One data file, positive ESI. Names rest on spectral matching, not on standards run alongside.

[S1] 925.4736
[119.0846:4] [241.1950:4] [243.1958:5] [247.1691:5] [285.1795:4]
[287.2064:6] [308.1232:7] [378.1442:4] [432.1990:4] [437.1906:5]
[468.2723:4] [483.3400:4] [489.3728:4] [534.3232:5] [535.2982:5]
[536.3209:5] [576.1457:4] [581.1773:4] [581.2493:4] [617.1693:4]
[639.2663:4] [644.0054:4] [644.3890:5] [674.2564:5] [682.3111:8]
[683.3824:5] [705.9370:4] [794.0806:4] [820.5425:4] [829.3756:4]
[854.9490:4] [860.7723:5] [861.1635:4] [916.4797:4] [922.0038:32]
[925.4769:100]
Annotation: Unassigned. It comes off at 349 s.

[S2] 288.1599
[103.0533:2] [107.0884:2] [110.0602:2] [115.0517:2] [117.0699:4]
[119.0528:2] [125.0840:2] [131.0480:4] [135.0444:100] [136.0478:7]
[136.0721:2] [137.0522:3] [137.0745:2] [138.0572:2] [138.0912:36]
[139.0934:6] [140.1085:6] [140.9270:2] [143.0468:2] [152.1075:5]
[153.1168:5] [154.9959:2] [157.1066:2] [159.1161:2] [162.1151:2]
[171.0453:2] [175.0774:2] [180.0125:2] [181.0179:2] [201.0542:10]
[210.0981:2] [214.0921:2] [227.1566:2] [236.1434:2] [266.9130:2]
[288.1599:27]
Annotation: [M+H]+ of C17H21NO3. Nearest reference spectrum Piperanine, O=C(C=CCCc1ccc2c(c1)OCO2)N1CCCCC1; the fit is partial, so an isomer is as likely. It comes off at 333 s.
Peak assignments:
  103.0533: C8H7+
  110.0602: C6H8NO+
  117.0699: C9H9+
  131.0480: C9H7O+
  135.0444: C8H7O2+
  138.0912: C8H12NO+
  152.1075: C9H14NO+
  288.1599: C17H22NO3+ precursor

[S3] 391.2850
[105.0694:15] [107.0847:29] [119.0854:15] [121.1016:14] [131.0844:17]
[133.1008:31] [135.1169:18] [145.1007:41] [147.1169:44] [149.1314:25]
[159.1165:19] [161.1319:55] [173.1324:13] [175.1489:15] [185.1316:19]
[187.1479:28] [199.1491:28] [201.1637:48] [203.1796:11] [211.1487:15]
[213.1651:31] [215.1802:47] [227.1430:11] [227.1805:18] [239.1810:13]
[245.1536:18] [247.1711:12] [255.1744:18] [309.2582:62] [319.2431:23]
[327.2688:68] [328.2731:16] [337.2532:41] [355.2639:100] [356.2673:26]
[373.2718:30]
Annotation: Putatively 12-Ketolithocholic acid (C24H38O4, [M+H]+): CC(CCC(=O)O)C1CCC2C3CCC4CC(O)CCC4(C)C3CC(=O)C12C. It comes off at 330 s.
Peak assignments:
  105.0694: C8H9+
  107.0847: C8H11+
  119.0854: C9H11+
  121.1016: C9H13+
  131.0844: C10H11+
  133.1008: C10H13+
  135.1169: C10H15+
  145.1007: C11H13+
  147.1169: C11H15+
  149.1314: C11H17+
  159.1165: C12H15+
  161.1319: C12H17+
  173.1324: C13H17+
  175.1489: C13H19+
  185.1316: C14H17+
  187.1479: C14H19+
  199.1491: C15H19+
  201.1637: C15H21+
  211.1487: C16H19+
  213.1651: C16H21+
  215.1802: C16H23+
  227.1805: C17H23+
  245.1536: C16H21O2+
  309.2582: C23H33+ loss of CH6O4
  319.2431: C24H31+ loss of H8O4
  327.2688: C23H35O+ loss of CH2O2 + H2O
  337.2532: C24H33O+ loss of 3 H2O
  355.2639: C24H35O2+ loss of 2 H2O
  373.2718: C24H37O3+ loss of H2O

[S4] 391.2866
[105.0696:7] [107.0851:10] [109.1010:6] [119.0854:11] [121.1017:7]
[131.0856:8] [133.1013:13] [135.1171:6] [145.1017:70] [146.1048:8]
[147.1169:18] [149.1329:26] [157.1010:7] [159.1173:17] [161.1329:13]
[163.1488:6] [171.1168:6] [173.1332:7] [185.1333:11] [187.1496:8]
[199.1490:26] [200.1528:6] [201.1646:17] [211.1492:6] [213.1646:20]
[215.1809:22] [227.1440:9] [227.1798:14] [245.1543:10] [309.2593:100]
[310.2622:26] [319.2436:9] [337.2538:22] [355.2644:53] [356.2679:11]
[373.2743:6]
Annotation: Neutral formula C24H38O4 ([M+H]+); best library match 12-Ketolithocholic acid, SMILES CC(CCC(=O)O)C1CCC2C3CCC4CC(O)CCC4(C)C3CC(=O)C12C. No standard was run, so an isomer is possible. It comes off at 347 s.
Peak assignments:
  105.0696: C8H9+
  107.0851: C8H11+
  109.1010: C8H13+
  119.0854: C9H11+
  121.1017: C9H13+
  131.0856: C10H11+
  133.1013: C10H13+
  135.1171: C10H15+
  145.1017: C11H13+
  147.1169: C11H15+
  149.1329: C11H17+
  157.1010: C12H13+
  159.1173: C12H15+
  161.1329: C12H17+
  163.1488: C12H19+
  171.1168: C13H15+
  173.1332: C13H17+
  185.1333: C14H17+
  199.1490: C15H19+
  201.1646: C15H21+
  213.1646: C16H21+
  215.1809: C16H23+
  227.1798: C17H23+
  245.1543: C16H21O2+
  309.2593: C23H33+ loss of CH6O4
  319.2436: C24H31+ loss of H8O4
  337.2538: C24H33O+ loss of 3 H2O
  355.2644: C24H35O2+ loss of 2 H2O
  373.2743: C24H37O3+ loss of H2O

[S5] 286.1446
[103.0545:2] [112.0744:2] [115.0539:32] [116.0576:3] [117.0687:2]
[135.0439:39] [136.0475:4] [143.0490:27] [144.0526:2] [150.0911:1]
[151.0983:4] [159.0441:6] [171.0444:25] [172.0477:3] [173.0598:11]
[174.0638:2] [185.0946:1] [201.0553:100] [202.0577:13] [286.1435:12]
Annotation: Level 2: Piperine | C17H19NO3 | [M+H]+ | O=C(C=CC=Cc1ccc2c(c1)OCO2)N1CCCCC1 Isomers are not excluded. It comes off at 336 s.
Peak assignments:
  103.0545: C8H7+
  112.0744: C6H10NO+ (piece *C(=O)N1CCCCC1)
  115.0539: C9H7+
  117.0687: C9H9+
  135.0439: C8H7O2+
  143.0490: C10H7O+
  150.0911: C9H12NO+
  159.0441: C10H7O2+
  171.0444: C11H7O2+
  173.0598: C11H9O2+ (piece *C=CC=Cc1ccc2c(c1)OCO2)
  185.0946: C13H13O+
  201.0553: C12H9O3+ (piece *C(=O)C=CC=Cc1ccc2c(c1)OCO2)
  286.1435: C17H20NO3+ precursor

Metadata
Source: Homo sapiens
MS platform: maXis
Preparation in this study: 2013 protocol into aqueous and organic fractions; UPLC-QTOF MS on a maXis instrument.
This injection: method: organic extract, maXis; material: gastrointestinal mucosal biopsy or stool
Dataset: Human dataset
